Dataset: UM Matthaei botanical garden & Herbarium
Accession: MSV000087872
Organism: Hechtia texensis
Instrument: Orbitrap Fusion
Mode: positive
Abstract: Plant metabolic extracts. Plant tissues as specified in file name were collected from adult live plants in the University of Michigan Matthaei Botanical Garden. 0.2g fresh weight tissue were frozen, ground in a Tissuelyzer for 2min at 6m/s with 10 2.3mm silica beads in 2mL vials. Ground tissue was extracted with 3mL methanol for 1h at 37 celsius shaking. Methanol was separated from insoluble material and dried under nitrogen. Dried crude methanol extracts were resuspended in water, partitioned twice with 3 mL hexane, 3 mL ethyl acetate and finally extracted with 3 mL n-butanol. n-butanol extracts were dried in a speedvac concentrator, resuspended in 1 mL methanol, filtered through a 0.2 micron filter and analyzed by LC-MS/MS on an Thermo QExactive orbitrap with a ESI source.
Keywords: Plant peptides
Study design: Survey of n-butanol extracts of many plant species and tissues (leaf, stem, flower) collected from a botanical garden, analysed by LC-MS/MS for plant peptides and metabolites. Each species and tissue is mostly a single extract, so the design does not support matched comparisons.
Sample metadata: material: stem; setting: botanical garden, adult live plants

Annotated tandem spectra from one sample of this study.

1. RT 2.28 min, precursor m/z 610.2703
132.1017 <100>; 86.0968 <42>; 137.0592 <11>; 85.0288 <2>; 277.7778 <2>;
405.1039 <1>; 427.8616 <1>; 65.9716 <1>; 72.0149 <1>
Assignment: Formula only (level 4): ion C26H44NO15+; adduct uncertain.
Peaks: 137.0592 = C8H9O2+

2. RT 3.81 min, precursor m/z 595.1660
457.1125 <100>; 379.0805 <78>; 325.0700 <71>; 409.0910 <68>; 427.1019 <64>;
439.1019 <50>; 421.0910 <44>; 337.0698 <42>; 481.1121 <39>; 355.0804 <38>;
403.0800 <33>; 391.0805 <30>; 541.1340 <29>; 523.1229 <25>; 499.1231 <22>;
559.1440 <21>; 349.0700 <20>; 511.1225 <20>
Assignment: C27H30O15, seen as [M+H]+. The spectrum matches Vicenin 2, O=c1cc(-c2ccc(O)cc2)oc2c(C3OC(CO)C(O)C(O)C3O)c(O)c(C3OC(CO)C(O)C(O)C3O)c(O)c12 (MSI level 2). Belongs to Phenylpropanoids and polyketides / Flavonoids.
Peaks: 325.0700 = C18H13O6+ | 337.0698 = C19H13O6+ | 355.0804 = C19H15O7+ | 427.1019 = C22H19O9+ | 457.1125 = C23H21O10+ | 481.1121 = C25H21O10+ | 499.1231 = C25H23O11+ (loss of C2H8O4) | 511.1225 = C26H23O11+ (loss of CH8O4) | 523.1229 = C27H23O11+ (loss of H8O4) | 541.1340 = C27H25O12+ (loss of 3 H2O) | 559.1440 = C27H27O13+ (loss of 2 H2O)

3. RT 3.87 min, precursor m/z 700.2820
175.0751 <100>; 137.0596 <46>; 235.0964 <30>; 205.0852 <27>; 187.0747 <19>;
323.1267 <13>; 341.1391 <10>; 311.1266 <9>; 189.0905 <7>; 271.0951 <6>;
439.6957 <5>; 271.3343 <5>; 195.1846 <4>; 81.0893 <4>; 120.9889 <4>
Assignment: Pinoresinol diglucoside, C32H42O16, [M+NH4]+, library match (level 2). SMILES COc1cc(C2OCC3C(c4ccc(OC5OC(CO)C(O)C(O)C5O)c(OC)c4)OCC23)ccc1OC1OC(CO)C(O)C(O)C1O Stereochemistry is not determined.
Peaks: 137.0596 = C8H9O2+ | 175.0751 = C11H11O2+ | 187.0747 = C12H11O2+ | 189.0905 = C12H13O2+ | 205.0852 = C12H13O3+ | 235.0964 = C13H15O4+ | 311.1266 = C19H19O4+ | 323.1267 = C20H19O4+ | 341.1391 = C20H21O5+

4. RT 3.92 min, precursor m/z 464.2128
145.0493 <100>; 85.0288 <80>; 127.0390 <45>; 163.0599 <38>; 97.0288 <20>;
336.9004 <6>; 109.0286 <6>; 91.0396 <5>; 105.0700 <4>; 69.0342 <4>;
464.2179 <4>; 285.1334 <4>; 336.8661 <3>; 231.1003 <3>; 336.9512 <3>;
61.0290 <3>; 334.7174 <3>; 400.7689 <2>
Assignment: C20H34NO11+; most likely C20H30O11 as [M+NH4]+. No structure assigned. Likely class: Organooxygen compounds.
Peaks: 69.0342 = C4H5O+ | 85.0288 = C4H5O2+ | 91.0396 = C3H7O3+ | 97.0288 = C5H5O2+ | 105.0700 = C8H9+ | 109.0286 = C6H5O2+ | 127.0390 = C6H7O3+ | 145.0493 = C6H9O4+ | 163.0599 = C6H11O5+ | 464.2179 = C20H34NO11+ precursor
Candidates for C20H30O11 [M+NH4]+, with the chance of each: OCC1OC(OCC2OC(OCCc3ccccc3)C(O)C(O)C2O)C(O)C(O)C1O (13%) | Phenethyl sophoroside, OCC1OC(OC2C(OCCc3ccccc3)OC(CO)C(O)C2O)C(O)C(O)C1O (7%) | none of these (80%)

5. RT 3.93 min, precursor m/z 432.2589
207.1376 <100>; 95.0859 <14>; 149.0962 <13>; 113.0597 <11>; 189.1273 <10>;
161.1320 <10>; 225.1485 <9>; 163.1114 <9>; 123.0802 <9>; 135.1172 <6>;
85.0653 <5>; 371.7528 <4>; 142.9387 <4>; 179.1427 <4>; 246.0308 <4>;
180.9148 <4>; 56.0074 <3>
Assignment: C21H38NO8+; most likely C21H34O8 as [M+NH4]+. No structure assigned.
Peaks: 85.0653 = C5H9O+ | 95.0859 = C7H11+ | 113.0597 = C6H9O2+ | 123.0802 = C8H11O+ | 135.1172 = C10H15+ | 149.0962 = C10H13O+ | 161.1320 = C12H17+ | 163.1114 = C11H15O+ | 179.1427 = C12H19O+ | 189.1273 = C13H17O+ | 207.1376 = C13H19O2+ | 225.1485 = C13H21O3+

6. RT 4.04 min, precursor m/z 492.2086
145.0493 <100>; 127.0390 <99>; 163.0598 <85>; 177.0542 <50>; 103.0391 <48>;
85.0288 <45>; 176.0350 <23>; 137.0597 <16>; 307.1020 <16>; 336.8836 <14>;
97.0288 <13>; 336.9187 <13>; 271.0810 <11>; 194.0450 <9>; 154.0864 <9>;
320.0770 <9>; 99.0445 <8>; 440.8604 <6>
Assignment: Ion formula C21H34NO12+; adduct and structure open.
Peaks: 85.0288 = C4H5O2+ | 97.0288 = C5H5O2+ | 99.0445 = C5H7O2+ | 103.0391 = C4H7O3+ | 127.0390 = C6H7O3+ | 137.0597 = C8H9O2+ | 145.0493 = C6H9O4+ | 154.0864 = C8H12NO2+ | 163.0598 = C6H11O5+ | 176.0350 = C9H6NO3+ | 177.0542 = C10H9O3+ | 194.0450 = C9H8NO4+ | 271.0810 = C12H15O7+ | 307.1020 = C12H19O9+

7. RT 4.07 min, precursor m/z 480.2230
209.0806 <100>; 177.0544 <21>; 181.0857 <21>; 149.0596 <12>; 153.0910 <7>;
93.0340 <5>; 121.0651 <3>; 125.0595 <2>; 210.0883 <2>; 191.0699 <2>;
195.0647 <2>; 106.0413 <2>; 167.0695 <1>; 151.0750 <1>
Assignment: C24H34NO9+; most likely C24H30O9 as [M+NH4]+. No structure assigned.
Peaks: 93.0340 = C6H5O+ | 149.0596 = C9H9O2+ | 153.0910 = C9H13O2+ | 177.0544 = C10H9O3+ | 181.0857 = C10H13O3+ | 209.0806 = C11H13O4+

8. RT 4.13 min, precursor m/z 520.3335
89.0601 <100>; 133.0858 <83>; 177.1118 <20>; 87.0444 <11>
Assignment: Best structure, with high confidence: undecaethylene glycol, OCCOCCOCCOCCOCCOCCOCCOCCOCCOCCOCCO (C22H46O12, [M+NH4]+).
Peaks: 87.0444 = C4H7O2+ | 89.0601 = C4H9O2+ (piece *CCOCCO) | 133.0858 = C6H13O3+ (piece *CCOCCOCCO) | 177.1118 = C8H17O4+ (piece *CCOCCOCCOCCO)
Candidates for C22H46O12 [M+NH4]+, with the chance of each: undecaethylene glycol, OCCOCCOCCOCCOCCOCCOCCOCCOCCOCCOCCO (96%) | none of these (4%)
